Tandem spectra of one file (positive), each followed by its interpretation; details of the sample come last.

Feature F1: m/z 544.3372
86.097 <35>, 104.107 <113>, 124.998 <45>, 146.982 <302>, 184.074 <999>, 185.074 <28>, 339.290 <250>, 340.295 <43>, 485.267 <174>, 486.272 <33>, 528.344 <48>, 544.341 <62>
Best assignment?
Peaks explained: 485.267 C23H43NaO7P+, 146.982 C2H5NaO4P+, 104.107 C5H14NO+. Composition C26H52NNaO7P+; not identified further. Eluted at 433 s.

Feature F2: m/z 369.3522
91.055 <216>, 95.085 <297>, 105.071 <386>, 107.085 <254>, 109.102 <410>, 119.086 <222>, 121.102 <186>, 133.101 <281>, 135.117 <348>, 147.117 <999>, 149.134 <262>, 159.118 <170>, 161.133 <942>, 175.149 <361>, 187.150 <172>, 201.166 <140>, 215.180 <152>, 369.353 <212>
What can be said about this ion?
Composition C27H45+; not identified further. Class: Steroids and steroid derivatives. Eluted at 987 s.

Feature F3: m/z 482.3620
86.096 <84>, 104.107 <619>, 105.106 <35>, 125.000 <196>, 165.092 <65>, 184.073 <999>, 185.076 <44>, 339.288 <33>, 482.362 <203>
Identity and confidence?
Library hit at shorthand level: LPC O-16:0 | C24H52NO6P | [M+H]+. Belongs to ether lysophosphatidylcholine. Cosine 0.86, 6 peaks. Eluted at 445 s.

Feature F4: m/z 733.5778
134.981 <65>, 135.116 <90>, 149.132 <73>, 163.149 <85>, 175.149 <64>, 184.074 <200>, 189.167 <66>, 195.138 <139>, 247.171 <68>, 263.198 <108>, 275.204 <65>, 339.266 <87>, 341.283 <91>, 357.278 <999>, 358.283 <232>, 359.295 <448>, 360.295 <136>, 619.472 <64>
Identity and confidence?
Ion formula probably C48H77O5+. Eluted at 909 s.
Structure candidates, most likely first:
  CCC=CCC=CCC=CCC=CCC=CCCCCCCCC(=O)OC1CCC2(C)C(CCC3C2CC(O)C2(C)C(C(C)CCC(=O)O)CCC32)C1 as [M+H]+ (9%)
  CC(CCC(=O)O)C1CCC2C3CCC4CC(OC(=O)CCC(C)C5CCC6C7CCC8CC(O)CCC8(C)C7CC(O)C56C)CCC4(C)C3CCC12C as [M+H-H2O]+ (8%)
  CC(CCC(=O)OC1CCC2(C)C(C1)CC(O)C1C2CCC2(C)C(C(C)CCC(=O)O)CCC12)C1CCC2C3C(O)CC4CCCCC4(C)C3CCC12C as [M+H-H2O]+ (5%)
  CC(CCC(=O)OC1CCC2(C)C(CCC3C2CC(O)C2(C)C(C(C)CCC(=O)O)CCC32)C1)C1CCC2C3CCC4CC(O)CCC4(C)C3CCC12C as [M+H-H2O]+ (5%)
  CC(CCC(=O)OC1CCC2(C)C(C1)CC(O)C1C2CCC2(C)C(C(C)CCC(=O)O)CCC12)C1CCC2C3CCC4CC(O)CCC4(C)C3CCC12C as [M+H-H2O]+ (in silico) (4%)
  other (69%)

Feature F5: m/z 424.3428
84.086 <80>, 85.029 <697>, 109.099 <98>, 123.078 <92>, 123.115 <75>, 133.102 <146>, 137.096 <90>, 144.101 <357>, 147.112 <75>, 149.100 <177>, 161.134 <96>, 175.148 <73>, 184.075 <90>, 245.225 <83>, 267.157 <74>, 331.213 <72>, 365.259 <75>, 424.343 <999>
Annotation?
Composition C25H46NO4+; not identified further. Eluted at 452 s.

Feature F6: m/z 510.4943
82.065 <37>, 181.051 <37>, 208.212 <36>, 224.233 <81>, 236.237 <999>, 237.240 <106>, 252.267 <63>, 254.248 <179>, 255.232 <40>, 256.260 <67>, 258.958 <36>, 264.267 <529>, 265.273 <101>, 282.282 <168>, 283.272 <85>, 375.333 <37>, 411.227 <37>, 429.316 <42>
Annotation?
Composition C32H64NO3+; not identified further. Eluted at 955 s.

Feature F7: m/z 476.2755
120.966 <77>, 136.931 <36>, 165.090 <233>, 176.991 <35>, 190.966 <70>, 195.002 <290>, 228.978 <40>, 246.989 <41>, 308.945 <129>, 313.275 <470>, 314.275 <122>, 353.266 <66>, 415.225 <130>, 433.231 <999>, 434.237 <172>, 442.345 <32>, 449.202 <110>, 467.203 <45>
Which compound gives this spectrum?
Tentative: LPE 16:0 (C21H44NO7P, [M+Na]+). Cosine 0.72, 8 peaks. Eluted at 420 s.

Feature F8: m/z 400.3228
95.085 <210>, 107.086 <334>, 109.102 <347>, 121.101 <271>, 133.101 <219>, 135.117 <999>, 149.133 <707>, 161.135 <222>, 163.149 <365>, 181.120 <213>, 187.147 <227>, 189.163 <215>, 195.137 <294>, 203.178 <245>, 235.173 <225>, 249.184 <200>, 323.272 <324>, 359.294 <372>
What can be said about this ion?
Composition C26H42NO2+; not identified further. Class: Steroids and steroid derivatives. Eluted at 467 s.

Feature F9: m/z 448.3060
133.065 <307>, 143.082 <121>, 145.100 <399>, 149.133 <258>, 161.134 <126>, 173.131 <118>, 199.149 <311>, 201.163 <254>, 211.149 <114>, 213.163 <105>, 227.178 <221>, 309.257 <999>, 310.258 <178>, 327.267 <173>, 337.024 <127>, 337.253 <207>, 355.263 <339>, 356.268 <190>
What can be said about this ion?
Fragment formulas: 309.257 C23H33+, 145.100 C11H13+. Composition C26H42NO5+; not identified further. Eluted at 270 s.

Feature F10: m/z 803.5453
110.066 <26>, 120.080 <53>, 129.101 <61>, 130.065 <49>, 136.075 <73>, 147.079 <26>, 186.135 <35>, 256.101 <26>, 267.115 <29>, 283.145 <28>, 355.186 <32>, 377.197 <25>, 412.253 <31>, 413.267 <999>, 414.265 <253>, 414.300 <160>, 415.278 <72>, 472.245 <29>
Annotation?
Composition C48H76NaO8+; not identified further. Eluted at 308 s.

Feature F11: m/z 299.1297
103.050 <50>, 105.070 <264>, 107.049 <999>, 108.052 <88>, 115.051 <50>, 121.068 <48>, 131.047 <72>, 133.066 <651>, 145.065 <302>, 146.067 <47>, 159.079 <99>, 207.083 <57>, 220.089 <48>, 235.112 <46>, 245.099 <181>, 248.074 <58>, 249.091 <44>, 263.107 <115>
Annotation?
Main product ions: 145.065 C10H9O+, 133.066 C9H9O+, 107.049 C7H7O+. C18H19O4+; most likely C18H18O4 as [M+H]+. No structure assigned. Eluted at 211 s.

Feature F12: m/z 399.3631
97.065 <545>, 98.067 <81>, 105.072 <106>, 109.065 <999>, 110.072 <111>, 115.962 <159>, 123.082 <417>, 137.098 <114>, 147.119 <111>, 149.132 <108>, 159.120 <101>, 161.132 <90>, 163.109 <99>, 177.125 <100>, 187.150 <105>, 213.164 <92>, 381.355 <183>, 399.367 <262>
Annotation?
Composition C28H47O+; not identified further. Class: Steroids and steroid derivatives. Eluted at 986 s.
Structure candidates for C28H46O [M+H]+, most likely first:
  CCC(C)CCCC(C)C1CCC2C3CCC4=CC(=O)CCC4(C)C3CCC12C (34%)
  campest-4-en-3-one, CC(C)C(C)CCC(C)C1CCC2C3CCC4=CC(=O)CCC4(C)C3CCC12C (13%)
  CCC(CCCC(C)C)C1CCC2C3CCC4=CC(=O)CCC4(C)C3CCC12C (4%)
  CC(C)CCCC(C)C1CCC2C3C(C)CC4=CC(=O)CCC4(C)C3CCC12C (4%)
  other (45%)

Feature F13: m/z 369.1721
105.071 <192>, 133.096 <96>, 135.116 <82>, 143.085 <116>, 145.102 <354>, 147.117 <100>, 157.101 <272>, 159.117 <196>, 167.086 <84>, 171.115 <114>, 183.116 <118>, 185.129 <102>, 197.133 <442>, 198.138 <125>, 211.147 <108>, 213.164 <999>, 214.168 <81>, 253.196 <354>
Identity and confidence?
Formula C19H28O5S, ion [M+H]+. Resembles dehydroepiandrosterone sulfate (CC12CCC3C(CC=C4CC(OS(=O)(=O)O)CCC43C)C1CCC2=O) but not peak for peak; possibly an isomer. Compound class: Steroids and steroid derivatives. Eluted at 208 s.

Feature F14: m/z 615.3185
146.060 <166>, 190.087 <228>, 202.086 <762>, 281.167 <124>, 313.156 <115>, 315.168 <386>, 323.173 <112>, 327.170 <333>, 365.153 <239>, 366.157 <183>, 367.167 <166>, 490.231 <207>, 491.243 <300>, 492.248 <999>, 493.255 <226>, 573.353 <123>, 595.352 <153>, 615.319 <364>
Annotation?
Fragments: 366.157 C22H21N3NaO+, 365.153 C24H22NaO2+, 202.086 C12H12NO2+, 190.087 C11H12NO2+. C33H44N4NaO6+; most likely C33H44N4O6 as [M+Na]+. No structure assigned. Class: Tetrapyrroles and derivatives. Eluted at 177 s.
Structure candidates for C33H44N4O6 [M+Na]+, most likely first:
  Urobilinogen, CCC1=C(C)C(Cc2[nH]c(Cc3[nH]c(CC4NC(=O)C(C)=C4CC)c(C)c3CCC(=O)O)c(CCC(=O)O)c2C)NC1=O (52%)
  CCC1=C(C)C(Cc2[nH]c(Cc3[nH]c(CC4NC(=O)C(CC)=C4C)c(C)c3CCC(=O)O)c(CCC(=O)O)c2C)NC1=O (7%)
  other (41%)

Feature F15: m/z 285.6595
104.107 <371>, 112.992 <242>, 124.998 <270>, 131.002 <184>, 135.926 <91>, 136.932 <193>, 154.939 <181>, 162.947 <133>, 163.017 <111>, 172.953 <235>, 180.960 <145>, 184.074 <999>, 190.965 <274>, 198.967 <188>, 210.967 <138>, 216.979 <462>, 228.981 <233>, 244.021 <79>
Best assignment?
Unknown. Eluted at 424 s.

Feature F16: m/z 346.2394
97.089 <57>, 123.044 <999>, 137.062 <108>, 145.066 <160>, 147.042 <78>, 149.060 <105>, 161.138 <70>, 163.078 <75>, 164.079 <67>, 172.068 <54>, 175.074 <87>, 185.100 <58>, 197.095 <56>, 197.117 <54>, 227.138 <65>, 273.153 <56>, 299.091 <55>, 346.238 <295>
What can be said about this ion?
Main product ions: 149.060 C9H9O2+, 123.044 C7H7O2+. Composition C21H32NO3+; not identified further. Eluted at 347 s.

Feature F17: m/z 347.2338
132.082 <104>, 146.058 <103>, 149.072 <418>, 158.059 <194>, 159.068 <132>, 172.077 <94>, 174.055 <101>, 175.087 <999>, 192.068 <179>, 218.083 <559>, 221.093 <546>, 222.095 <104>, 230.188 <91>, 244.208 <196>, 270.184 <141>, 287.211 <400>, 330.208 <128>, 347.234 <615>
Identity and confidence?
C20H31N2O3+; most likely C20H30N2O3 as [M+H]+. No structure assigned. Eluted at 287 s.

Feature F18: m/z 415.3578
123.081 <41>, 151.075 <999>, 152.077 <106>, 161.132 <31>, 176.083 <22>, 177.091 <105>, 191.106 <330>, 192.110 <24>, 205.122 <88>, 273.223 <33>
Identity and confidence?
Ion formula probably C28H47O2+. Class: Prenol lipids. Eluted at 737 s.

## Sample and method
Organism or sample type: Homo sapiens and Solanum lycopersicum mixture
Mass spectrometer: maXis
Material: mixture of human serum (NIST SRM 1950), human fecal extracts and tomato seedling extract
Extract: 70/30 methanol/water, SPE Oasis HLB
Serum percent: 75
Data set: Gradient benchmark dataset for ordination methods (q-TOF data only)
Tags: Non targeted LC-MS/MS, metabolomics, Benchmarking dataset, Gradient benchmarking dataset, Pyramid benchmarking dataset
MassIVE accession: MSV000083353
